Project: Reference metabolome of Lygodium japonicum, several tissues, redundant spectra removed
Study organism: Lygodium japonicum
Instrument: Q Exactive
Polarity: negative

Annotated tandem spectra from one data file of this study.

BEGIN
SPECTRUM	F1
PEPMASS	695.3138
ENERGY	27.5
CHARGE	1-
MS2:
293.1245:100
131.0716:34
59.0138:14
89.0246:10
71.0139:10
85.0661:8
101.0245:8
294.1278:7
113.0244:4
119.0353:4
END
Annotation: The ion is best explained as C31H51O17-.
Annotated peaks: m/z 59.0138 C2H3O2-; m/z 71.0139 C3H3O2-; m/z 85.0661 C5H9O-; m/z 89.0246 C3H5O3-; m/z 101.0245 C4H5O3-; m/z 113.0244 C5H5O3-; m/z 119.0353 C4H7O4-; m/z 131.0716 C6H11O3-; m/z 293.1245 C12H21O8-

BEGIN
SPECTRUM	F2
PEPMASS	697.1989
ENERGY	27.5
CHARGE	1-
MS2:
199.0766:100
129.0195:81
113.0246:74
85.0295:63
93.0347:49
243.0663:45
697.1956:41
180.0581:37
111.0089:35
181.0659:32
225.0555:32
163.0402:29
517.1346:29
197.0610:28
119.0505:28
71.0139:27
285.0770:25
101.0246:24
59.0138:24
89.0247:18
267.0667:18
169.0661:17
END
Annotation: Ion formula probably C31H37O18-.
Annotated peaks: m/z 59.0138 C2H3O2-; m/z 71.0139 C3H3O2-; m/z 85.0295 C4H5O2-; m/z 89.0247 C3H5O3-; m/z 93.0347 C6H5O-; m/z 101.0246 C4H5O3-; m/z 111.0089 C5H3O3-; m/z 113.0246 C5H5O3-; m/z 119.0505 C8H7O-; m/z 129.0195 C5H5O4-; m/z 163.0402 C9H7O3-; m/z 169.0661 C12H9O-; m/z 180.0581 C13H8O-•; m/z 181.0659 C13H9O-; m/z 197.0610 C13H9O2-; m/z 199.0766 C13H11O2-; m/z 225.0555 C14H9O3-; m/z 243.0663 C14H11O4-; m/z 267.0667 C16H11O4-; m/z 285.0770 C16H13O5-; m/z 697.1956 precursor

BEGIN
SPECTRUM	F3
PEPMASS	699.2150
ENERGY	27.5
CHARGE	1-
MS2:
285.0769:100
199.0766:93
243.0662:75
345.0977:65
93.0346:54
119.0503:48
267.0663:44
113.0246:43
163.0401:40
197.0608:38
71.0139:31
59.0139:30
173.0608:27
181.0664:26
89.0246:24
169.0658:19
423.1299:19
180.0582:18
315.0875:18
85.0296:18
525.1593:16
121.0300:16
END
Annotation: Ion formula probably C31H39O18-.
Annotated peaks: m/z 59.0139 C2H3O2-; m/z 71.0139 C3H3O2-; m/z 85.0296 C4H5O2-; m/z 89.0246 C3H5O3-; m/z 93.0346 C6H5O-; m/z 113.0246 C5H5O3-; m/z 119.0503 C8H7O-; m/z 121.0300 C7H5O2-; m/z 163.0401 C9H7O3-; m/z 169.0658 C12H9O-; m/z 173.0608 C11H9O2-; m/z 180.0582 C13H8O-•; m/z 181.0664 C13H9O-; m/z 197.0608 C13H9O2-; m/z 199.0766 C13H11O2-; m/z 243.0662 C14H11O4-; m/z 267.0663 C16H11O4-; m/z 285.0769 C16H13O5-; m/z 315.0875 C17H15O6-; m/z 423.1299 C20H23O10-

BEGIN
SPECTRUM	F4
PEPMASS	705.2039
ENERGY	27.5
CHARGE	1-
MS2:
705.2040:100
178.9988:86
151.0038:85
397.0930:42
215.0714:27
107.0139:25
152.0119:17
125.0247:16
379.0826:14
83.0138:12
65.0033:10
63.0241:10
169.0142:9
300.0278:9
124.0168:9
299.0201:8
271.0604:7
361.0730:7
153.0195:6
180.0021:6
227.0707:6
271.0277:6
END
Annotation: Likely formula C33H38O17 ([M-H]-, ion C33H37O17-).
Annotated peaks: m/z 63.0241 C5H3-; m/z 65.0033 C4HO-; m/z 83.0138 C4H3O2-; m/z 124.0168 C6H4O3-•; m/z 125.0247 C6H5O3-; m/z 152.0119 C7H4O4-•; m/z 153.0195 C7H5O4-; m/z 169.0142 C7H5O5-; m/z 215.0714 C13H11O3-; m/z 300.0278 C15H8O7-•; m/z 361.0730 C21H13O6-; m/z 379.0826 C21H15O7-; m/z 397.0930 C21H17O8-; m/z 705.2040 precursor

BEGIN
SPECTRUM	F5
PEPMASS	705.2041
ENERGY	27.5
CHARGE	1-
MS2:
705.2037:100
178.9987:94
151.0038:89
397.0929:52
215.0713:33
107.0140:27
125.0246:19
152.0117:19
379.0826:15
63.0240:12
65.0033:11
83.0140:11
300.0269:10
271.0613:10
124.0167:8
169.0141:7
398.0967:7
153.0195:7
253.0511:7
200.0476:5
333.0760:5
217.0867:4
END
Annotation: Likely formula C33H38O17 ([M-H]-, ion C33H37O17-).
Annotated peaks: m/z 63.0240 C5H3-; m/z 65.0033 C4HO-; m/z 83.0140 C4H3O2-; m/z 125.0246 C6H5O3-; m/z 152.0117 C7H4O4-•; m/z 153.0195 C7H5O4-; m/z 169.0141 C7H5O5-; m/z 215.0713 C13H11O3-; m/z 217.0867 C13H13O3-; m/z 253.0511 C15H9O4-; m/z 271.0613 C15H11O5-; m/z 379.0826 C21H15O7-; m/z 397.0929 C21H17O8-; m/z 705.2037 precursor

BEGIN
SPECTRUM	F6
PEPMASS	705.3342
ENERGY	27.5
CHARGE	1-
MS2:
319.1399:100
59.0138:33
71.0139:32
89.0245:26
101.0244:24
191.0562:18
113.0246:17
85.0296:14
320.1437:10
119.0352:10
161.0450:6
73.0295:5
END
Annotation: Ion formula probably C33H53O16-.
Annotated peaks: m/z 59.0138 C2H3O2-; m/z 71.0139 C3H3O2-; m/z 73.0295 C3H5O2-; m/z 85.0296 C4H5O2-; m/z 89.0245 C3H5O3-; m/z 101.0244 C4H5O3-; m/z 113.0246 C5H5O3-; m/z 119.0352 C4H7O4-; m/z 161.0450 C6H9O5-; m/z 191.0562 C7H11O6-; m/z 319.1399 C14H23O8-

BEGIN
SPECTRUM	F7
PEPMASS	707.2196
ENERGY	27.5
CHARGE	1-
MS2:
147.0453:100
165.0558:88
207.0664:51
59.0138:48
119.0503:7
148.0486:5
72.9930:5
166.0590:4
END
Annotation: Composition C33H39O17-; not identified further.
Annotated peaks: m/z 59.0138 C2H3O2-; m/z 72.9930 C2HO3-; m/z 119.0503 C8H7O-; m/z 147.0453 C9H7O2-; m/z 165.0558 C9H9O3-; m/z 207.0664 C11H11O4-

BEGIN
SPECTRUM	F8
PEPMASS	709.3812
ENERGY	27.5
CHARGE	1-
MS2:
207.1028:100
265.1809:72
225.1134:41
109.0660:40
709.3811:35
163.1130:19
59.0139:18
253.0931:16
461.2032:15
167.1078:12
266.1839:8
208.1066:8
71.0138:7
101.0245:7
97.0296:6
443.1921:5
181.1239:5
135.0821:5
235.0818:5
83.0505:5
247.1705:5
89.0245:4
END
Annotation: Ion formula probably C37H57O13-.
Annotated peaks: m/z 59.0139 C2H3O2-; m/z 71.0138 C3H3O2-; m/z 83.0505 C5H7O-; m/z 89.0245 C3H5O3-; m/z 97.0296 C5H5O2-; m/z 101.0245 C4H5O3-; m/z 109.0660 C7H9O-; m/z 135.0821 C9H11O-; m/z 163.1130 C11H15O-; m/z 167.1078 C10H15O2-; m/z 181.1239 C11H17O2-; m/z 207.1028 C12H15O3-; m/z 225.1134 C12H17O4-; m/z 247.1705 C16H23O2-; m/z 253.0931 C9H17O8-; m/z 265.1809 C16H25O3-; m/z 443.1921 C21H31O10-; m/z 461.2032 C21H33O11-; m/z 709.3811 precursor
